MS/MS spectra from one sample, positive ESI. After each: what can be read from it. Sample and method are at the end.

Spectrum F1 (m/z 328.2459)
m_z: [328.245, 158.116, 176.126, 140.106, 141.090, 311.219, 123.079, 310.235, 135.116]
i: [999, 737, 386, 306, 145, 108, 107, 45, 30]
Level 3: C18H33NO4 | [M+H]+ | CC(C)CC1NC(=O)CCCCCCCC(C)OC(=O)CC1O or isomer. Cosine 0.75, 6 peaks. Retention 6.8 min.
Annotated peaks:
- 328.245 C18H34NO4+ precursor
- 310.235 C18H32NO3+ (loss of H2O)
- 176.126 C8H18NO3+
- 158.116 C8H16NO2+
- 140.106 C8H14NO+
- 135.116 C10H15+
- 123.079 C8H11O+

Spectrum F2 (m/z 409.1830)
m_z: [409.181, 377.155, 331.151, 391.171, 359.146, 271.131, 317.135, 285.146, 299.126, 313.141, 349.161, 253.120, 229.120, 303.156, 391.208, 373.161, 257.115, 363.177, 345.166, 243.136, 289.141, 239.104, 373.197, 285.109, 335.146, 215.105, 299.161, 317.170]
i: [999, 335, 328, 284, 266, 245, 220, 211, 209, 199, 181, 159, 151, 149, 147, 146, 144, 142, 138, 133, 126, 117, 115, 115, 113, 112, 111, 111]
Ion C21H29O8+, likely [M+H]+ of C21H28O8; structure open. Retention 6.9 min.
Annotated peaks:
- 409.181 C21H29O8+ precursor
- 391.171 C21H27O7+ (loss of H2O)
- 377.155 C20H25O7+ (loss of CH4O)
- 373.161 C21H25O6+ (loss of 2 H2O)
- 363.177 C20H27O6+ (loss of CH2O2)
- 359.146 C20H23O6+ (loss of CH6O2)
- 349.161 C19H25O6+ (loss of C2H4O2)
- 345.166 C20H25O5+ (loss of CH2O2 + H2O)
- 335.146 C18H23O6+ (loss of C3H6O2)
- 331.151 C19H23O5+ (loss of C2H6O3)
- 317.135 C18H21O5+ (loss of C3H8O3)
- 313.141 C19H21O4+ (loss of C2H8O4)
- 303.156 C18H23O4+
- 299.161 C19H23O3+
- 299.126 C18H19O4+
- 289.141 C17H21O4+
- 285.146 C18H21O3+
- 271.131 C17H19O3+
- 257.115 C16H17O3+
- 243.136 C16H19O2+
- 229.120 C15H17O2+
- 215.105 C14H15O2+

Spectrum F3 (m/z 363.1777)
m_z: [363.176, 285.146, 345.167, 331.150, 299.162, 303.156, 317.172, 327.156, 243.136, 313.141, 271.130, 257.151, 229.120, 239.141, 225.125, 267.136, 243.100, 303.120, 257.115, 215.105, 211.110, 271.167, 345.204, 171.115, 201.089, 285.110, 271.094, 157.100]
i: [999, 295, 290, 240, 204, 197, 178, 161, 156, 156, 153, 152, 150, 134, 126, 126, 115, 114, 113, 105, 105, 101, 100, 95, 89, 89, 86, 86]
Ion formula C20H27O6+; adduct and structure open. Retention 6.9 min.
Annotated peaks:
- 363.176 C20H27O6+ precursor
- 345.167 C20H25O5+ (loss of H2O)
- 331.150 C19H23O5+ (loss of CH4O)
- 327.156 C20H23O4+ (loss of 2 H2O)
- 317.172 C19H25O4+ (loss of CH2O2)
- 313.141 C19H21O4+ (loss of CH6O2)
- 303.156 C18H23O4+ (loss of C2H4O2)
- 303.120 C17H19O5+ (loss of C3H8O)
- 299.162 C19H23O3+ (loss of CH2O2 + H2O)
- 285.146 C18H21O3+ (loss of C2H6O3)
- 285.110 C17H17O4+ (loss of C3H10O2)
- 271.167 C18H23O2+ (loss of C2H4O4)
- 271.130 C17H19O3+ (loss of C3H8O3)
- 267.136 C18H19O2+ (loss of C2H8O4)
- 257.151 C17H21O2+
- 257.115 C16H17O3+
- 243.136 C16H19O2+
- 243.100 C15H15O3+
- 239.141 C17H19O+
- 229.120 C15H17O2+
- 225.125 C16H17O+
- 215.105 C14H15O2+
- 211.110 C15H15O+
- 201.089 C13H13O2+
- 171.115 C13H15+
- 157.100 C12H13+

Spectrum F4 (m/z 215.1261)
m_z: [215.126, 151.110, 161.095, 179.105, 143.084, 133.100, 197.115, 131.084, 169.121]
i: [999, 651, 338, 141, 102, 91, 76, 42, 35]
Ion formula C11H19O4+; adduct and structure open. Retention 6.9 min.
Annotated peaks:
- 215.126 C11H19O4+ precursor
- 197.115 C11H17O3+ (loss of H2O)
- 179.105 C11H15O2+ (loss of 2 H2O)
- 169.121 C10H17O2+ (loss of CH2O2)
- 161.095 C11H13O+ (loss of 3 H2O)
- 151.110 C10H15O+ (loss of CH2O2 + H2O)
- 143.084 C11H11+ (loss of H8O4)
- 133.100 C10H13+ (loss of CH6O4)
- 131.084 C10H11+ (loss of CH8O4)

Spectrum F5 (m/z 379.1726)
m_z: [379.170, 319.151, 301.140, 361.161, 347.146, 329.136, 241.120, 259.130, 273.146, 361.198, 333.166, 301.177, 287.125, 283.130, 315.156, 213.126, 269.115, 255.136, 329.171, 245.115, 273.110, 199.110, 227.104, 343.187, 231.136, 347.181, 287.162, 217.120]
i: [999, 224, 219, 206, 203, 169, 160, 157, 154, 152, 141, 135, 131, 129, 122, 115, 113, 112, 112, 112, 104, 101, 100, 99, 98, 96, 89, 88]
Ion C20H27O7+, likely [M+H]+ of C20H26O7; structure open. Retention 6.9 min.
Annotated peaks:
- 379.170 C20H27O7+ precursor
- 361.161 C20H25O6+ (loss of H2O)
- 347.146 C19H23O6+ (loss of CH4O)
- 333.166 C19H25O5+ (loss of CH2O2)
- 329.136 C19H21O5+ (loss of CH6O2)
- 319.151 C18H23O5+ (loss of C2H4O2)
- 315.156 C19H23O4+ (loss of CH2O2 + H2O)
- 301.177 C19H25O3+ (loss of CH2O4)
- 301.140 C18H21O4+ (loss of C2H6O3)
- 287.162 C18H23O3+ (loss of C2H4O4)
- 287.125 C17H19O4+ (loss of C3H8O3)
- 283.130 C18H19O3+ (loss of C2H8O4)
- 273.146 C17H21O3+
- 273.110 C16H17O4+
- 269.115 C17H17O3+
- 259.130 C16H19O3+
- 255.136 C17H19O2+
- 245.115 C15H17O3+
- 241.120 C16H17O2+
- 231.136 C15H19O2+
- 227.104 C15H15O2+
- 217.120 C14H17O2+
- 213.126 C15H17O+
- 199.110 C14H15O+

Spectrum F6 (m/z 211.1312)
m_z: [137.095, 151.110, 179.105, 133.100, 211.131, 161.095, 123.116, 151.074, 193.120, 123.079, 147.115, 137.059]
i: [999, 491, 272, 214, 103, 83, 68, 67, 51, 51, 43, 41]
Ion formula C12H19O3+; adduct and structure open. Retention 6.9 min.
Annotated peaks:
- 211.131 C12H19O3+ precursor
- 193.120 C12H17O2+ (loss of H2O)
- 179.105 C11H15O2+ (loss of CH4O)
- 161.095 C11H13O+ (loss of CH6O2)
- 151.110 C10H15O+ (loss of C2H4O2)
- 151.074 C9H11O2+ (loss of C3H8O)
- 147.115 C11H15+ (loss of CH2O2 + H2O)
- 137.095 C9H13O+ (loss of C3H6O2)
- 137.059 C8H9O2+ (loss of C4H10O)
- 133.100 C10H13+ (loss of C2H6O3)
- 123.116 C9H15+ (loss of C3H4O3)
- 123.079 C8H11O+ (loss of C4H8O2)

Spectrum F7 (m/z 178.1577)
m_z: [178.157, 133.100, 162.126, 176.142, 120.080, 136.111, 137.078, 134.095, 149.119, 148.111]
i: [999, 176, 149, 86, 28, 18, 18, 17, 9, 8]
Ion C12H20N+, likely [M+H]+ of C12H19N; structure open. Class: Benzene and substituted derivatives. Retention 6.8 min.
Chance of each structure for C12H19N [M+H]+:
- 2,6-Diisopropylaniline, CC(C)c1cccc(C(C)C)c1N 0.31
- something else 0.69
Annotated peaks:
- 178.157 C12H20N+ precursor
- 162.126 C11H16N+ (loss of CH4)
- 148.111 C10H14N+ (loss of C2H6)
- 136.111 C9H14N+ (loss of C3H6)
- 134.095 C9H12N+ (loss of C3H8)
- 133.100 C10H13+ (loss of C2H7N)
- 120.080 C8H10N+ (loss of C4H10)

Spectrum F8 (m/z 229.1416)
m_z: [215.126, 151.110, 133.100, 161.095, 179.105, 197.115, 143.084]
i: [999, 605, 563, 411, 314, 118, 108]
Ion C12H21O4+, likely [M+H]+ of C12H20O4; structure open. Retention 6.9 min.
Annotated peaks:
- 215.126 C11H19O4+ (loss of CH2)
- 197.115 C11H17O3+ (loss of CH4O)
- 179.105 C11H15O2+ (loss of CH6O2)
- 161.095 C11H13O+ (loss of CH8O3)
- 151.110 C10H15O+ (loss of C2H6O3)
- 143.084 C11H11+ (loss of CH10O4)
- 133.100 C10H13+ (loss of C2H8O4)

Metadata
Listed for the study as a whole: Synechococcus, environmental samples
MS platform: Orbitrap Fusion
Preparation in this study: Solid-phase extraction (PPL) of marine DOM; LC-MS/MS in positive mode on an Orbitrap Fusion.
Method: positive mode MS2, Orbitrap Fusion
Material: algal extract diluted in marine DOM
Study: DOM Interlab-LCMS 2021 - lab20
Keywords: DOM, Inter-Lab study
